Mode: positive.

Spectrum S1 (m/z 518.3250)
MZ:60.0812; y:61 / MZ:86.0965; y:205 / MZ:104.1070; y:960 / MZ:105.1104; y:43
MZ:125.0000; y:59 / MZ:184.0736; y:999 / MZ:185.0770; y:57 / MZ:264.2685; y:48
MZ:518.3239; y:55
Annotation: Level 3: LPC 18:3 | C26H48NO7P | [M+H]+. Elutes at 292 s.
Fragment ions: 60.0812 C3H10N+ | 86.0965 C5H12N+ | 104.1070 C5H14NO+ | 125.0000 C2H6O4P+ | 184.0736 C5H15NO4P+ | 264.2685 C18H34N+ | 518.3239 C26H49NO7P+ precursor

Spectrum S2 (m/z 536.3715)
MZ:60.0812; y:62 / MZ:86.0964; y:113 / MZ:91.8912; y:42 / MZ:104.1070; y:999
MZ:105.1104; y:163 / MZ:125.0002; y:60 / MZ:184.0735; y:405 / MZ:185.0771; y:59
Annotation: lysophosphatidylcholine; LPC 19:1; C27H54NO7P; [M+H]+. Elutes at 340 s.
Fragment ions: 60.0812 C3H10N+ | 86.0964 C5H12N+ | 104.1070 C5H14NO+ | 125.0002 C2H6O4P+ | 184.0735 C5H15NO4P+

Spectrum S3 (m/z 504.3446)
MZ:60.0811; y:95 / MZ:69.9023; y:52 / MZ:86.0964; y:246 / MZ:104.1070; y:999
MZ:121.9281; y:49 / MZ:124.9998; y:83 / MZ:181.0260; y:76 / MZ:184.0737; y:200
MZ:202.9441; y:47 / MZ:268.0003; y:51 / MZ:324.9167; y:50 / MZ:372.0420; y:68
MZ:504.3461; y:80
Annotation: C26H51NO6P+; most likely C26H50NO6P as [M+H]+. No structure assigned. Elutes at 317 s.
Fragment ions: 60.0811 C3H10N+ | 86.0964 C5H12N+ | 104.1070 C5H14NO+ | 124.9998 C2H6O4P+ | 181.0260 C5H10O5P+ | 184.0737 C5H15NO4P+ | 504.3461 C26H51NO6P+ precursor

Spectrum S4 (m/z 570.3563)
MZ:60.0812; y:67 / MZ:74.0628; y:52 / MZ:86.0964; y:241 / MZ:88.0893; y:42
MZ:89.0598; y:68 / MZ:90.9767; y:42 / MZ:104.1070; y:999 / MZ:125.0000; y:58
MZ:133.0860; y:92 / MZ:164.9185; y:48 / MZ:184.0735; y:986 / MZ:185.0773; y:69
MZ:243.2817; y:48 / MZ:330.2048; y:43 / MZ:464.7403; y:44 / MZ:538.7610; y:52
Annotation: Level 3: LPC 22:5 | C30H52NO7P | [M+H]+. Elutes at 315 s.
Fragment ions: 60.0812 C3H10N+ | 86.0964 C5H12N+ | 104.1070 C5H14NO+ | 125.0000 C2H6O4P+ | 184.0735 C5H15NO4P+ | 330.2048 C13H33NO6P+

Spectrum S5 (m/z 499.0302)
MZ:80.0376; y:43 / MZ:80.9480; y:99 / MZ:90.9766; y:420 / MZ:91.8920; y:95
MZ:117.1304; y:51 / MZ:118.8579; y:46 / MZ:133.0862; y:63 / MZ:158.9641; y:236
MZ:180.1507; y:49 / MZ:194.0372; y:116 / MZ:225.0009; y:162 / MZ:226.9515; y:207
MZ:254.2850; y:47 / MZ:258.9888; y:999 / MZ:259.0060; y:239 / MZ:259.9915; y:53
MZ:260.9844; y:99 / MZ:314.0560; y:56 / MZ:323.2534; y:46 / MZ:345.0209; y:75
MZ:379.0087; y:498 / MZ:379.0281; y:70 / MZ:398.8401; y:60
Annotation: Unassigned. Elutes at 308 s.

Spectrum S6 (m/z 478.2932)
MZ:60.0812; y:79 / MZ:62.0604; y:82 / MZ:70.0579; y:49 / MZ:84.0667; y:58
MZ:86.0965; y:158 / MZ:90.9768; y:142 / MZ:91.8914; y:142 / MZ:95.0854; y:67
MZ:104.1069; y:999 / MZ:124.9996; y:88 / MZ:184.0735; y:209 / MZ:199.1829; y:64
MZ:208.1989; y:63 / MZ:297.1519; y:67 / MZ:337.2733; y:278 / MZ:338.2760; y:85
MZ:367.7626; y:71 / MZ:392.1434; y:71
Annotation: The ion is C23H45NO7P+. Class: Glycerophospholipids. Elutes at 306 s.
Fragment ions: 60.0812 C3H10N+ | 62.0604 C2H8NO+ | 86.0965 C5H12N+ | 95.0854 C7H11+ | 104.1069 C5H14NO+ | 124.9996 C2H6O4P+ | 184.0735 C5H15NO4P+ | 337.2733 C21H37O3+

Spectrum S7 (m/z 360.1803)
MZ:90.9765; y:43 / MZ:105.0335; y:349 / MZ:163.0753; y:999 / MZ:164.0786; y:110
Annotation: The ion is C20H26NO5+. Another ion of the same compound would help confirm this. Elutes at 339 s.
Fragment ions: 105.0335 C7H5O+ | 163.0753 C10H11O2+

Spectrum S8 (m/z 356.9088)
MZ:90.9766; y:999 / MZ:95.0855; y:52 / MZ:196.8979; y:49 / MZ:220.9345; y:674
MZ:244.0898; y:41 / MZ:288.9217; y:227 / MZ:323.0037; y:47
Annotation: No annotation. Elutes at 291 s.

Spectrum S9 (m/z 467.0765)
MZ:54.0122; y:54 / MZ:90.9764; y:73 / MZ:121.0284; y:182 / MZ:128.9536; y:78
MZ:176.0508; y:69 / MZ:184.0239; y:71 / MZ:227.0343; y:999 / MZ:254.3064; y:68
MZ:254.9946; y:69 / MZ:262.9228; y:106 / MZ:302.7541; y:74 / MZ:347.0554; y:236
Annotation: No annotation. Elutes at 281 s.

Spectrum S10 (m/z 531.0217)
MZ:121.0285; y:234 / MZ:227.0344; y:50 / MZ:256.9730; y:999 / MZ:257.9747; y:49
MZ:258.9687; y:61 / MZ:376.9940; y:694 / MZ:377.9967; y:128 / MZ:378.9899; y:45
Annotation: Unknown. Elutes at 277 s.

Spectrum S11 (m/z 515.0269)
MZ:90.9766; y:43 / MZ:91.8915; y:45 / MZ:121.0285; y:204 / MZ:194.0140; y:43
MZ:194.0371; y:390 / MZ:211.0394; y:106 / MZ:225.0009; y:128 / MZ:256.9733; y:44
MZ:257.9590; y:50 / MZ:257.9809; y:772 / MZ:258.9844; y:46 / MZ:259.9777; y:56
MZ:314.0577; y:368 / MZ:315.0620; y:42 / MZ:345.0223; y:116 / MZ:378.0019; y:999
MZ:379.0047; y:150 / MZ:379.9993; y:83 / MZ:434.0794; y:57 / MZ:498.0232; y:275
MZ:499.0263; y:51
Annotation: Unassigned. Elutes at 288 s.

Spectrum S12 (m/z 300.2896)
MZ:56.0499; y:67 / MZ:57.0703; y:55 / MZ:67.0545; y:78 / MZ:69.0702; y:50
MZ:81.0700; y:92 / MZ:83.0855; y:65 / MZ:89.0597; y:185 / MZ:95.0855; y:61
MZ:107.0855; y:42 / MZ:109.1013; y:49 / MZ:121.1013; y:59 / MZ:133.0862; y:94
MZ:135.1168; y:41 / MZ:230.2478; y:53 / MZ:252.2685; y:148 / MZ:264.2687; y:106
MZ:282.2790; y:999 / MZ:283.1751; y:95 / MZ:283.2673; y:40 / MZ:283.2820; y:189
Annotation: C18H38NO2+; most likely C18H37NO2 as [M+H]+. No structure assigned. Elutes at 292 s.
Fragment ions: 56.0499 C3H6N+ | 57.0703 C4H9+ | 67.0545 C5H7+ | 69.0702 C5H9+ | 81.0700 C6H9+ | 83.0855 C6H11+ | 95.0855 C7H11+ | 107.0855 C8H11+ | 109.1013 C8H13+ | 121.1013 C9H13+ | 135.1168 C10H15+ | 230.2478 C14H32NO+ (loss of C4H6O) | 252.2685 C17H34N+ (loss of CH4O2) | 264.2687 C18H34N+ (loss of 2 H2O) | 282.2790 C18H36NO+ (loss of H2O)

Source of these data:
Source: Homo sapiens
MS platform: Q Exactive
Preparation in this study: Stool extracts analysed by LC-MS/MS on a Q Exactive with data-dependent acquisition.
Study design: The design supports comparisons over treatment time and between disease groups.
Clinical group: Crohn's disease
Material: feces
Time: week 0
Study: Untargeted Metabolomics Samples UCSD
